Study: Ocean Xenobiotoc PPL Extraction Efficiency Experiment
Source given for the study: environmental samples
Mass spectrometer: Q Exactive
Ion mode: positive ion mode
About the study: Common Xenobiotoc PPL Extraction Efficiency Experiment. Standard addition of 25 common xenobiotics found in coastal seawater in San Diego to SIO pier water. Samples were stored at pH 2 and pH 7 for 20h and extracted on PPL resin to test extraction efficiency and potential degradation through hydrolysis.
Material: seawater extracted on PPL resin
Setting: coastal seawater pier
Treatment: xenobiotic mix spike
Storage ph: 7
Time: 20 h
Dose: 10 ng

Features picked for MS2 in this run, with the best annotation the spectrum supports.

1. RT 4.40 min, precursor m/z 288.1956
{"data": [[96.0812,6,"C6H10N+"],[97.0654,1,"C6H9O+"],[107.0857,1,"C8H11+"],[109.0649,1,"C7H9O+"],[123.0804,1],[133.1012,1],[150.1278,20,"C10H16N+"],[158.0965,1,"C11H12N+"],[161.0962,2,"C11H13O+"],[199.1317,1],[207.1018,1],[212.1431,3,"C15H18N+ loss of C3H8O2"],[225.1117,1],[235.1325,2],[244.1705,1,"C16H22NO+ loss of C2H4O"],[253.1070,2],[253.1438,1],[270.1190,1],[270.1511,2],[270.1829,2],[271.1181,1],[288.1961,100,"precursor"]]}
Interpretation: The ion is C18H26NO2+.

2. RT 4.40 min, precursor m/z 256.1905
{"data": [[81.0704,3,"C6H9+"],[93.0703,3,"C7H9+"],[95.0860,3,"C7H11+"],[105.0704,3,"C8H9+"],[107.0858,4,"C8H11+"],[109.0652,3,"C7H9O+"],[121.1013,3],[124.0760,5,"C7H10NO+"],[133.1015,2],[154.1226,4,"C9H16NO+"],[161.0961,3,"C11H13O+ loss of C3H13NO2"],[179.1062,4,"C11H15O2+ loss of C3H11NO"],[184.0968,3,"C9H14NO3+ loss of C5H12"],[193.1221,3,"C12H17O2+ loss of C2H9NO"],[203.1064,3],[220.1692,8,"C14H22NO+ loss of 2 H2O"],[221.1174,7],[238.1085,3],[238.1444,3],[238.1799,42,"C14H24NO2+ loss of H2O"],[239.1276,5],[256.1910,100,"precursor"]]}
Interpretation: The ion is C14H26NO3+.

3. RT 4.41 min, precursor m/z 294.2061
{"data": [[93.0704,1,"C7H9+"],[112.0760,4,"C6H10NO+"],[124.0763,1,"C7H10NO+"],[126.0918,1,"C7H12NO+"],[138.0919,1,"C8H12NO+"],[150.0910,1,"C9H12NO+"],[161.0962,2,"C11H13O+"],[165.0550,1,"C9H9O3+"],[175.1115,1,"C12H15O+"],[203.1066,3],[221.1172,5,"C13H17O3+ loss of C4H11N"],[230.1166,1],[232.1322,2],[234.1122,2],[248.1272,3],[248.2010,6,"C16H26NO+ loss of CH2O2"],[258.1130,2],[276.1244,5],[276.1604,4],[276.1962,2,"C17H26NO2+ loss of H2O"],[277.1548,3],[294.2065,100,"precursor"]]}
Interpretation: The ion is C17H28NO3+.

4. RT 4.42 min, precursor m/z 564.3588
{"data": [[87.0446,12,"C4H7O2+"],[89.0602,100,"C4H9O2+"],[133.0860,67],[177.1121,18,"C8H17O4+"],[547.3321,7,"C24H51O13+ loss of NH3"]]}
Interpretation: Neutral formula C24H50O13 ([M+NH4]+); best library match dodecaethylene glycol, SMILES OCCOCCOCCOCCOCCOCCOCCOCCOCCOCCOCCOCCO.

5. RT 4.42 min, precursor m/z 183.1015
{"data": [[81.0705,7,"C6H9+"],[83.0497,5,"C5H7O+"],[85.0290,24,"C4H5O2+ loss of C6H10O"],[93.0704,6,"C7H9+ loss of C3H6O3"],[95.0496,5,"C6H7O+ loss of C4H8O2"],[95.0860,36,"C7H11+ loss of C3H4O3"],[97.0652,10,"C6H9O+ loss of C4H6O2"],[105.0704,4,"C8H9+ loss of C2H6O3"],[109.1015,8,"C8H13+ loss of C2H2O3"],[111.0444,35,"C6H7O2+ loss of C4H8O"],[113.9639,20],[119.0858,13,"C9H11+ loss of CH2O2 + H2O"],[121.1013,5],[123.0806,100],[125.0599,89,"C7H9O2+ loss of C3H6O"],[131.9743,5],[137.0961,25,"C9H13O+ loss of CH2O2"],[141.0909,8,"C8H13O2+ loss of C2H2O"],[147.0805,6,"C10H11O+ loss of 2 H2O"],[165.0910,34,"C10H13O2+ loss of H2O"],[183.1017,36,"precursor"]]}
Interpretation: The ion is C10H15O3+.

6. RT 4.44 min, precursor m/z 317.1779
{"data": [[79.0548,3,"C6H7+"],[81.0704,14,"C6H9+"],[83.0861,4,"C6H11+"],[93.0703,11,"C7H9+"],[95.0496,3,"C6H7O+"],[95.0859,11,"C7H11+"],[101.0423,3,"C5H9S+"],[105.0702,3,"C8H9+"],[107.0858,8,"C8H11+"],[121.0649,7,"C8H9O+"],[121.1013,4],[123.1169,9,"C9H15+"],[131.0161,3,"C5H7O2S+"],[131.0856,3,"C10H11+"],[135.0804,4,"C9H11O+"],[149.1324,3,"C11H17+"],[153.0909,3,"C9H13O2+"],[163.0752,5,"C10H11O2+"],[173.1324,9,"C13H17+"],[181.0858,5,"C10H13O3+"],[229.0891,5,"C11H17O3S+ loss of C5H12O"],[317.1779,100,"precursor"]]}
Interpretation: Best ion formula, uncertain: C16H29O4S+. This ion alone may not settle the call.

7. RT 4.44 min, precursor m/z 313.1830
{"data": [[81.0704,21,"C6H9+"],[93.0704,14,"C7H9+"],[95.0860,21,"C7H11+"],[97.0111,36,"C5H5S+"],[105.0702,13,"C8H9+"],[107.0859,13,"C8H11+"],[109.1015,18,"C8H13+"],[111.0266,42,"C6H7S+"],[113.0422,30,"C6H9S+"],[115.0579,15,"C6H11S+"],[123.1170,22,"C9H15+"],[131.0856,19,"C10H11+"],[141.0368,53,"C7H9OS+"],[145.1011,24,"C11H13+"],[157.0317,38,"C7H9O2S+"],[159.0474,23,"C7H11O2S+"],[201.1637,15,"C15H21+"],[227.1098,17,"C12H19O2S+ loss of C5H10O"],[235.1514,15,"C15H23S+ loss of C2H6O3"],[249.1671,15,"C16H25S+ loss of CH2O2 + H2O"],[295.1727,47,"C17H27O2S+ loss of H2O"],[313.1835,100,"precursor"]]}
Interpretation: Best ion formula, uncertain: C17H29O3S+.

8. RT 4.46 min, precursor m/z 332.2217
{"data": [[93.0703,1,"C7H9+"],[95.0859,1,"C7H11+"],[97.0652,1,"C6H9O+"],[105.0703,1,"C8H9+"],[109.0651,1,"C7H9O+"],[119.0856,1,"C9H11+"],[131.0858,1,"C10H11+"],[133.1014,2],[149.0959,1,"C10H13O+"],[175.1116,1,"C12H15O+"],[202.1585,1,"C14H20N+"],[230.1537,2,"C15H20NO+"],[233.1174,1,"C14H17O3+ loss of C6H13N"],[245.1773,11,"C16H23NO+•"],[251.1281,1],[258.1125,1],[261.1124,1],[279.1228,2],[297.1326,2],[314.1740,1],[314.2117,2,"C20H28NO2+ loss of H2O"],[332.2218,100,"precursor"]]}
Interpretation: The ion is C20H30NO3+.

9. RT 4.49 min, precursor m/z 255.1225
{"data": [[107.0859,17,"C8H11+"],[109.0651,31,"C7H9O+"],[111.0444,18,"C6H7O2+"],[121.1014,21],[123.0807,45],[135.0806,18,"C9H11O+"],[139.1118,52,"C9H15O+"],[149.0961,48,"C10H13O+"],[151.0754,29,"C9H11O2+"],[159.0804,27,"C11H11O+ loss of C2H8O4"],[161.0597,22,"C10H9O2+ loss of C3H10O3"],[163.1118,14,"C11H15O+ loss of C2H4O4"],[167.1067,25,"C10H15O2+ loss of C3H4O3"],[173.0961,33,"C12H13O+ loss of CH6O4"],[177.0910,55,"C11H13O2+ loss of C2H6O3"],[191.1066,100,"C12H15O2+ loss of CH2O2 + H2O"],[195.1012,13,"C11H15O3+ loss of C2H4O2"],[201.0910,54,"C13H13O2+ loss of 3 H2O"],[209.1169,45,"C12H17O3+ loss of CH2O2"],[219.1016,70,"C13H15O3+ loss of 2 H2O"],[237.1117,49,"C13H17O4+ loss of H2O"],[255.1223,43,"precursor"]]}
Interpretation: Ion C13H19O5+, likely [M+H]+ of C13H18O5; structure open.

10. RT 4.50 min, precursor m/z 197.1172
{"data": [[81.0704,4,"C6H9+"],[85.0653,9],[91.0547,8,"C7H7+"],[93.0703,14,"C7H9+"],[95.0495,5,"C6H7O+"],[105.0702,12,"C8H9+ loss of C3H8O3"],[107.0858,38,"C8H11+ loss of C3H6O3"],[109.0651,5,"C7H9O+ loss of C4H8O2"],[109.1015,9,"C8H13+ loss of C3H4O3"],[113.0599,4,"C6H9O2+ loss of C5H8O"],[119.0857,11,"C9H11+ loss of C2H6O3"],[121.0650,8,"C8H9O+ loss of C3H8O2"],[133.1012,50],[135.1168,40,"C10H15+ loss of CH2O3"],[137.0597,4,"C8H9O2+ loss of C3H8O"],[137.0960,17,"C9H13O+ loss of C2H4O2"],[151.1117,13,"C10H15O+ loss of CH2O2"],[161.0960,34,"C11H13O+ loss of 2 H2O"],[179.1065,100,"C11H15O2+ loss of H2O"],[197.1170,60,"precursor"]]}
Interpretation: [M+H]+, C11H16O3, CC1(C)CC(O)CC2(C)OC(=O)C=C12, Loliolide [level 2]

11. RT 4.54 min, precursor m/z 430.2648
{"data": [[87.0446,100,"C4H7O2+"],[89.0603,17,"C4H9O2+"],[133.0860,10],[377.1597,5],[395.1731,4],[430.2638,8,"precursor"]]}
Interpretation: Ion C18H40NO10+, likely [M+NH4]+ of C18H36O10; structure open.
Chance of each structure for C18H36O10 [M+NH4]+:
- CC(=O)OCCOCCOCCOCCOCCOCCOCCOCCO (in silico), p=0.19
- OCCOCCOCCOC=COCCOCCOCCOCCOCCO, p=0.04
- something else, p=0.77

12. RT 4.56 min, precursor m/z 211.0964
{"data": [[81.0704,5,"C6H9+"],[107.0859,8,"C8H11+"],[109.0651,16,"C7H9O+"],[109.1015,5,"C8H13+"],[111.0443,28,"C6H7O2+"],[119.0857,13,"C9H11+ loss of C2H4O4"],[123.0806,28],[123.1169,9,"C9H15+ loss of C2O4"],[127.0755,17,"C7H11O2+ loss of C4H4O2"],[133.1012,4],[147.1168,21],[151.0754,18,"C9H11O2+ loss of C2H4O2"],[151.1117,59],[165.1273,5],[169.0858,100,"C9H13O3+ loss of C2H2O"],[175.1117,10],[193.0859,5,"C11H13O3+ loss of H2O"],[193.1221,11],[211.0964,18,"precursor"]]}
Interpretation: Ion C11H15O4+, likely [M+H]+ of C11H14O4; structure open.

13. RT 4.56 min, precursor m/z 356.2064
{"data": [[87.0445,13,"C4H7O2+"],[94.0656,68,"C6H8N+"],[96.0812,62,"C6H10N+"],[101.0601,20,"C5H9O2+"],[105.0702,15,"C8H9+"],[135.0805,13,"C9H11O+"],[153.0546,12,"C8H9O3+"],[153.0908,14,"C9H13O2+"],[229.1224,13,"C15H17O2+"],[250.1298,13,"C10H20NO6+"],[257.1176,16,"C16H17O3+ loss of C2H13NO3"],[257.1528,14],[275.1279,25,"C16H19O4+ loss of C2H11NO2"],[285.1485,13,"C18H21O3+ loss of H9NO3"],[293.1374,17],[303.1225,29],[303.1592,26,"C18H23O4+ loss of 2 H2O + NH3"],[320.1861,33,"C18H26NO4+ loss of 2 H2O"],[321.1332,53],[321.1700,26,"C18H25O5+ loss of H2O + NH3"],[338.1964,100,"C18H28NO5+ loss of H2O"],[339.1432,43]]}
Interpretation: The ion is C18H30NO6+.

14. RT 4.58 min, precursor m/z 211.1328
{"data": [[81.0704,6,"C6H9+"],[95.0859,6,"C7H11+"],[97.0652,5,"C6H9O+"],[107.0859,13,"C8H11+"],[109.0651,13,"C7H9O+"],[109.1015,9,"C8H13+"],[111.0444,18,"C6H7O2+"],[119.0857,22,"C9H11+ loss of C3H8O3"],[121.1013,7],[123.0806,24],[123.1169,15,"C9H15+ loss of C3H4O3"],[127.0755,10,"C7H11O2+ loss of C5H8O"],[133.1012,7],[147.1168,37,"C11H15+ loss of CH2O2 + H2O"],[151.0755,14,"C9H11O2+ loss of C3H8O"],[151.1117,100,"C10H15O+ loss of C2H4O2"],[165.0910,5,"C10H13O2+ loss of C2H6O"],[165.1273,8,"C11H17O+ loss of CH2O2"],[169.0858,57,"C9H13O3+ loss of C3H6"],[175.1116,14,"C12H15O+ loss of 2 H2O"],[193.1221,20,"C12H17O2+ loss of H2O"],[211.1318,11,"precursor"]]}
Interpretation: Ion C12H19O3+, likely [M+H]+ of C12H18O3; structure open.

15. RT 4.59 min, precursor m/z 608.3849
{"data": [[87.0446,14,"C4H7O2+"],[89.0602,100,"C4H9O2+"],[131.0704,5],[133.0860,67],[177.1121,18,"C8H17O4+"],[591.3594,5]]}
Interpretation: [M+NH4]+ of C26H54O14. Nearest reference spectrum HO-PEG13-OH, OCCOCCOCCOCCOCCOCCOCCOCCOCCOCCOCCOCCOCCO; the fit is partial, so an isomer is as likely.

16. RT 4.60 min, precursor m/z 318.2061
{"data": [[148.1119,4,"C10H14N+"],[176.1069,58,"C11H14NO+"],[211.1326,4,"C12H19O3+"],[255.1224,8],[318.2066,100,"precursor"]]}
Interpretation: The ion is C19H28NO3+.

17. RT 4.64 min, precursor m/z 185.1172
{"data": [[79.0548,11,"C6H7+"],[81.0704,8,"C6H9+"],[84.9602,5],[91.0547,5,"C7H7+ loss of C3H10O3"],[93.0703,12,"C7H9+ loss of C3H8O3"],[95.0860,7,"C7H11+ loss of C3H6O3"],[97.0652,17,"C6H9O+ loss of C4H8O2"],[107.0859,48,"C8H11+ loss of C2H6O3"],[109.0651,29,"C7H9O+ loss of C3H8O2"],[111.0443,7,"C6H7O2+ loss of C4H10O"],[121.1014,47],[125.0598,18,"C7H9O2+ loss of C3H8O"],[125.0962,11,"C8H13O+ loss of C2H4O2"],[131.0856,19,"C10H11+ loss of 3 H2O"],[135.0440,5],[139.1117,17,"C9H15O+ loss of CH2O2"],[143.0703,9,"C7H11O3+ loss of C3H6"],[149.0961,45,"C10H13O+ loss of 2 H2O"],[167.1066,100,"C10H15O2+ loss of H2O"],[185.1169,4,"precursor"]]}
Interpretation: The ion is C10H17O3+.

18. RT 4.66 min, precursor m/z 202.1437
{"data": [[107.0859,17,"C8H11+ loss of C2H9NO3"],[109.0650,7,"C7H9O+ loss of C3H11NO2"],[121.1013,14],[131.0856,6],[139.1117,11,"C9H15O+ loss of CH5NO2"],[143.0703,6],[149.0961,19,"C10H13O+ loss of 2 H2O + NH3"],[167.1066,100,"C10H15O2+ loss of H2O + NH3"],[185.1172,18,"C10H17O3+ loss of NH3"]]}
Interpretation: Level 3: related to the [M+NH4]+ ion of gamma-Octanolactone, CCCCC1CCC(=O)O1, with +C2H2O (+42.0106 Da). That gives C10H16O3 ([M+NH4]+). The formula is firmer than the structure.

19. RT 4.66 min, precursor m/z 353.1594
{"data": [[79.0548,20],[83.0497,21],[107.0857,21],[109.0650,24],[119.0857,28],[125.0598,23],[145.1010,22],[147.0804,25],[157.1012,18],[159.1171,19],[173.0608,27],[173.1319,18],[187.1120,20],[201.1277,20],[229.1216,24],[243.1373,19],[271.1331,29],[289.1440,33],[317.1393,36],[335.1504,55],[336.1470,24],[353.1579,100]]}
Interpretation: No confident match or formula.

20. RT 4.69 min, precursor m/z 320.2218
{"data": [[81.0705,2,"C6H9+"],[83.0498,1,"C5H7O+"],[91.0548,2,"C7H7+"],[93.0704,2,"C7H9+"],[95.0858,2,"C7H11+"],[96.0811,2,"C6H10N+"],[105.0701,2,"C8H9+"],[107.0860,2,"C8H11+"],[109.1012,1,"C8H13+"],[110.0967,3,"C7H12N+"],[119.0858,2,"C9H11+"],[133.1013,2],[145.1010,1,"C11H13+"],[157.1006,1,"C12H13+"],[242.1906,2,"C17H24N+ loss of C2H6O3"],[260.2007,6,"C17H26NO+ loss of C2H4O2"],[274.1459,2],[278.2112,7,"C17H28NO2+ loss of C2H2O"],[302.1411,4],[302.1767,4],[302.2117,5,"C19H28NO2+ loss of H2O"],[320.2222,100,"precursor"]]}
Interpretation: The ion is C19H30NO3+.
Chance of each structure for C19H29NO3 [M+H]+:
- CC1CC2CN3C(CCC4(C)C5(C)CCCC34OC(=O)C5)(C1)O2, p=0.19
- something else, p=0.81

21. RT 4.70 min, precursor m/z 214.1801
{"data": [[105.0703,7,"C8H9+"],[114.0916,100,"C6H12NO+"],[121.0888,4],[141.0911,4,"C8H13O2+ loss of C4H11N"],[155.1430,5,"C10H19O+ loss of C2H5NO"],[197.1537,6,"C12H21O2+ loss of NH3"],[214.1830,25,"precursor"]]}
Interpretation: The ion is C12H24NO2+.

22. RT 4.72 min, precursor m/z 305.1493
{"data": [[124.0758,7,"C7H10NO+"],[136.0757,69,"C8H10NO+"],[152.0705,25,"C8H10NO2+"],[164.0705,100,"C9H10NO2+"],[170.0812,6,"C8H12NO3+"],[182.0811,18,"C9H12NO3+"],[287.1011,6],[287.1350,6],[287.1666,5]]}
Interpretation: The ion is C16H21N2O4+.

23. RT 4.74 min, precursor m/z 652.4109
{"data": [[87.0446,18,"C4H7O2+"],[89.0602,100,"C4H9O2+"],[131.0702,5,"C6H11O3+"],[133.0860,63],[177.1120,13,"C8H17O4+"],[635.3840,4]]}
Interpretation: Level 3: C28H58O15 | [M+NH4]+ | HO-PEG14-OH or isomer | OCCOCCOCCOCCOCCOCCOCCOCCOCCOCCOCCOCCOCCOCCO

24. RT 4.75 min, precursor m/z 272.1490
{"data": [[109.0651,14,"C7H9O+"],[111.0443,100,"C6H7O2+"],[121.1013,11],[123.1169,10,"C9H15+"],[127.0755,5,"C7H11O2+"],[139.1117,16,"C9H15O+"],[149.0961,5,"C10H13O+"],[167.1066,87,"C10H15O2+"],[173.0961,7,"C12H13O+ loss of CH9NO4"],[191.1066,8,"C12H15O2+ loss of CH7NO3"],[209.1171,20,"C12H17O3+ loss of CH5NO2"],[219.1016,12,"C13H15O3+ loss of 2 H2O + NH3"],[237.1120,14,"C13H17O4+ loss of H2O + NH3"],[255.1225,42,"C13H19O5+ loss of NH3"]]}
Interpretation: Ion C13H22NO5+, likely [M+NH4]+ of C13H18O5; structure open.

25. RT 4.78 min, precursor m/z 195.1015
{"data": [[85.1017,10],[107.0859,9,"C8H11+ loss of C3H4O3"],[125.0962,24,"C8H13O+ loss of C3H2O2"],[135.0805,4,"C9H11O+ loss of C2H4O2"],[149.0961,5,"C10H13O+ loss of CH2O2"],[153.0909,100,"C9H13O2+ loss of C2H2O"],[195.1012,20,"precursor"]]}
Interpretation: The ion is C11H15O3+.
